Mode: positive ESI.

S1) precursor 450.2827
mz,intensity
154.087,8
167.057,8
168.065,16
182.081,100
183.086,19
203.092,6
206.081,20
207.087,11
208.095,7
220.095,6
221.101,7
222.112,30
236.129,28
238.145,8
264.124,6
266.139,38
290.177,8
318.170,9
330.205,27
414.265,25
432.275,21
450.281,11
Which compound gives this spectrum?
Ion C25H40NO6+, likely [M+H]+ of C25H39NO6; structure open. Likely class: Prenol lipids. Confidence 0.93. Eluted at 190 s.
Peaks: 450.281: precursor | 432.275: C25H38NO5+ loss of H2O | 414.265: C25H36NO4+ loss of 2 H2O | 330.205: C20H28NO3+ | 318.170: C18H24NO4+ | 290.177: C17H24NO3+ | 266.139: C14H20NO4+ | 264.124: C14H18NO4+ | 238.145: C13H20NO3+ | 236.129: C13H18NO3+ | 222.112: C12H16NO3+ | 221.101: C9H17O6+ | 208.095: C11H14NO3+ | 207.087: C8H15O6+ | 206.081: C11H12NO3+ | 203.092: C9H15O5+ | 168.065: C8H10NO3+ | 154.087: C8H12NO2+

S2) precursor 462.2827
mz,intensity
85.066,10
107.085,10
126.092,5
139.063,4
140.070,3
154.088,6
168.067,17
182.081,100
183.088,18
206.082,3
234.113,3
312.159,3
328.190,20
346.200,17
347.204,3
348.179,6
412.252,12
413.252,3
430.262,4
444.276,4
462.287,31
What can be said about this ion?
Ion C26H40NO6+, likely [M+H]+ of C26H39NO6; structure open. Likely class: Prenol lipids. Confidence 0.92. Eluted at 170 s.
Peaks: 462.287: precursor | 444.276: C26H38NO5+ loss of H2O | 430.262: C25H36NO5+ loss of CH4O | 412.252: C25H34NO4+ loss of CH6O2 | 348.179: C19H26NO5+ | 346.200: C20H28NO4+ | 328.190: C20H26NO3+ | 183.088: C6H15O6+ | 168.067: C8H10NO3+ | 154.088: C8H12NO2+ | 126.092: C7H12NO+ | 107.085: C8H11+ | 85.066: C5H9O+

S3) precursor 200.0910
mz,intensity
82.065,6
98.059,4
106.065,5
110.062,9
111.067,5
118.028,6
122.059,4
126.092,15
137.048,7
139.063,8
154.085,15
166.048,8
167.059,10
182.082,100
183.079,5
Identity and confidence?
Ion C9H14NO4+, likely [M+H]+ of C9H13NO4; structure open. Confidence 0.96. Eluted at 114 s.
Peaks: 166.048: C8H8NO3+ loss of CH6O | 154.085: C8H12NO2+ loss of CH2O2 | 126.092: C7H12NO+ loss of C2H2O3 | 118.028: C7H4NO+ loss of C2H10O3 | 110.062: C6H8NO+ loss of C3H6O3 | 106.065: C7H8N+ loss of C2H6O4 | 82.065: C5H8N+

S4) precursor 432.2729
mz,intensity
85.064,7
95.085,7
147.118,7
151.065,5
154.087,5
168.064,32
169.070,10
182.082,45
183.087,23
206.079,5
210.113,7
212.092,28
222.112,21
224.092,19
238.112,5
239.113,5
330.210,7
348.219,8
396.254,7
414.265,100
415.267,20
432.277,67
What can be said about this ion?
Ion C25H38NO5+, likely [M+H]+ of C25H37NO5; structure open. Likely class: Prenol lipids. Confidence 0.93. Eluted at 175 s.
Peaks: 432.277: precursor | 414.265: C25H36NO4+ loss of H2O | 396.254: C25H34NO3+ loss of 2 H2O | 348.219: C20H30NO4+ loss of C5H8O | 330.210: C20H28NO3+ | 224.092: C11H14NO4+ | 222.112: C12H16NO3+ | 212.092: C10H14NO4+ | 210.113: C11H16NO3+ | 206.079: C11H12NO3+ | 168.064: C8H10NO3+ | 154.087: C8H12NO2+ | 147.118: C11H15+ | 95.085: C7H11+ | 85.064: C5H9O+

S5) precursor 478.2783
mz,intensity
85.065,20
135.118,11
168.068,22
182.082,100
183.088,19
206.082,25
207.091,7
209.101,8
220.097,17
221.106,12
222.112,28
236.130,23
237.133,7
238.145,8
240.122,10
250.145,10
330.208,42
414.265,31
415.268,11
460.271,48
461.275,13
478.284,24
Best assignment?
The ion is C26H40NO7+. Confidence 0.91. Eluted at 205 s.
Peaks: 478.284: precursor | 460.271: C26H38NO6+ loss of H2O | 414.265: C25H36NO4+ loss of CH2O2 + H2O | 330.208: C20H28NO3+ | 250.145: C14H20NO3+ | 240.122: C12H18NO4+ | 238.145: C13H20NO3+ | 236.130: C13H18NO3+ | 222.112: C12H16NO3+ | 220.097: C12H14NO3+ | 209.101: C8H17O6+ | 206.082: C11H12NO3+ | 135.118: C10H15+ | 85.065: C5H9O+

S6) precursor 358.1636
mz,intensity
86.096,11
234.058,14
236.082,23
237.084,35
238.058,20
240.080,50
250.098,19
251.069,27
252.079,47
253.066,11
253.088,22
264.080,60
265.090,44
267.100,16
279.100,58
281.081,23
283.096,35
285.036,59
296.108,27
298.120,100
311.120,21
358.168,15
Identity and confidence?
The ion is C20H24NO5+. Confidence 0.98. Eluted at 136 s.
Peaks: 358.168: precursor | 283.096: C17H15O4+ loss of C3H9NO | 281.081: C17H13O4+ loss of C3H11NO | 279.100: C18H15O3+ loss of C2H9NO2 | 267.100: C17H15O3+ loss of C3H9NO2 | 253.088: C16H13O3+ | 240.080: C18H10N+ | 86.096: C5H12N+

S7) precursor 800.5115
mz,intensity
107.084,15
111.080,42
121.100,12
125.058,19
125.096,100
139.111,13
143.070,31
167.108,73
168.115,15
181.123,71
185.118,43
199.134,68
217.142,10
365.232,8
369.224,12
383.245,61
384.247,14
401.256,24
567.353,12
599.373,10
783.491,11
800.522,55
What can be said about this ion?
Ion C42H74NO13+, likely [M+NH4]+ of C42H70O13; structure open. Likely class: Carboxylic acids and derivatives. Confidence 0.94. Eluted at 263 s.
Chance of each structure for C42H70O13 [M+NH4]+: 15% CCC(O)CC1CCC(C(C)C(=O)OC(C)CC2CCC(C(C)C(=O)OC(CC)CC3CCC(C(C)C(=O)OC(C)CC4CCC(C(C)C(=O)O)O4)O3)O2)O1 | 10% CCC(O)CC1CCC(C(C)C(=O)OC(CC)CC2CCC(C(C)C(=O)OC(C)CC3CCC(C(C)C(=O)OC(C)CC4CCC(C(C)C(=O)O)O4)O3)O2)O1 | 75% not listed
Peaks: 800.522: precursor | 783.491: C42H71O13+ loss of NH3 | 599.373: C32H55O10+ | 567.353: C31H51O9+ | 401.256: C21H37O7+ | 383.245: C21H35O6+ | 365.232: C21H33O5+ | 217.142: C11H21O4+ | 199.134: C11H19O3+ | 185.118: C10H17O3+ | 181.123: C11H17O2+ | 167.108: C10H15O2+ | 143.070: C7H11O3+ | 139.111: C9H15O+ | 125.096: C8H13O+ | 125.058: C7H9O2+ | 121.100: C9H13+ | 111.080: C7H11O+ | 107.084: C8H11+

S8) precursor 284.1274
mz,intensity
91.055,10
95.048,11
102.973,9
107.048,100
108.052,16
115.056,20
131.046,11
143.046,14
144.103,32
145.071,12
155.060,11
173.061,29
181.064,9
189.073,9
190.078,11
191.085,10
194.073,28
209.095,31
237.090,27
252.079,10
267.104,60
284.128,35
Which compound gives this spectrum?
The ion is C17H18NO3+. Likely class: Isoquinolines and derivatives. Confidence 0.99. Eluted at 130 s.
Peaks: 284.128: precursor | 267.104: C17H15O3+ loss of NH3 | 237.090: C16H13O2+ loss of CH5NO | 209.095: C15H13O+ loss of C2H5NO2 | 191.085: C15H11+ loss of C2H7NO3 | 181.064: C13H9O+ | 173.061: C11H9O2+ | 115.056: C9H7+ | 107.048: C7H7O+ | 95.048: C6H7O+ | 91.055: C7H7+

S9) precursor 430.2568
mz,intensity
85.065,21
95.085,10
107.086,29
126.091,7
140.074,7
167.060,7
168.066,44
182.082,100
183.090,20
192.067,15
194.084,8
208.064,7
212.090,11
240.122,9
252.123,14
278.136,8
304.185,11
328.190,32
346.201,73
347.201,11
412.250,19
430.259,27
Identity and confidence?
Ion C25H36NO5+, likely [M+H]+ of C25H35NO5; structure open. Likely class: Prenol lipids. Confidence 0.92. Eluted at 180 s.
Peaks: 430.259: precursor | 412.250: C25H34NO4+ loss of H2O | 347.201: C24H27O2+ loss of CH9NO3 | 346.201: C20H28NO4+ loss of C5H8O | 328.190: C20H26NO3+ | 278.136: C15H20NO4+ | 252.123: C13H18NO4+ | 240.122: C12H18NO4+ | 212.090: C10H14NO4+ | 192.067: C10H10NO3+ | 168.066: C8H10NO3+ | 126.091: C7H12NO+ | 107.086: C8H11+ | 95.085: C7H11+ | 85.065: C5H9O+

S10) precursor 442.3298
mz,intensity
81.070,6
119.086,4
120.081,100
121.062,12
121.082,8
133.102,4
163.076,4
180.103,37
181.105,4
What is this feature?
Ion C28H44NO3+, likely [M+H]+ of C28H43NO3; structure open. Likely class: Carboxylic acids and derivatives. Confidence 0.90. Eluted at 262 s.
Chance of each structure for C28H43NO3 [M+H]+: 12% CCCCCCCCCCCCCC=CC=CC(=O)NC(Cc1ccccc1)C(=O)OC (in silico) | 88% not listed
Peaks: 180.103: C10H14NO2+ | 133.102: C10H13+ | 120.081: C8H10N+ | 81.070: C6H9+

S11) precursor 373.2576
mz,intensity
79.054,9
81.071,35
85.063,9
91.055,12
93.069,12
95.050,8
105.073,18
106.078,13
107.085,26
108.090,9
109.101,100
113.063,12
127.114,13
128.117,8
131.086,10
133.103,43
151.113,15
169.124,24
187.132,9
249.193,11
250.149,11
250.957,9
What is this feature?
The ion is C20H37O6+. Confidence 1.00. Eluted at 195 s.
Chance of each structure: 9% verbalactone, CCCCCC1CC(O)CC(=O)OC(CCCCC)CC(O)CC(=O)O1 as [M+H]+ | 4% 4-Hydroxy-10-methyl-2-oxecanone, CC1CCCCCC(O)CC(=O)O1 as [2M+H]+ | 4% 4-hydroxy-6-(3-methylbutyl)oxan-2-one, CC(C)CCC1CC(O)CC(=O)O1 as [2M+H]+ | 3% 4-hydroxy-6-pentyloxan-2-one, CCCCCC1CC(O)CC(=O)O1 as [2M+H]+ | 80% not listed
Peaks: 187.132: C10H19O3+ | 169.124: C10H17O2+ | 151.113: C10H15O+ | 133.103: C10H13+ | 131.086: C10H11+ | 127.114: C8H15O+ | 109.101: C8H13+ | 107.085: C8H11+ | 95.050: C6H7O+ | 93.069: C7H9+ | 91.055: C7H7+ | 81.071: C6H9+ | 79.054: C6H7+

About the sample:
Instrument: Maxis II HD Bruker q-TOF
Run details: material: methyl 2-(2-hydroxypropanoylamino)-3-methylbutanoate; run type: standard
Data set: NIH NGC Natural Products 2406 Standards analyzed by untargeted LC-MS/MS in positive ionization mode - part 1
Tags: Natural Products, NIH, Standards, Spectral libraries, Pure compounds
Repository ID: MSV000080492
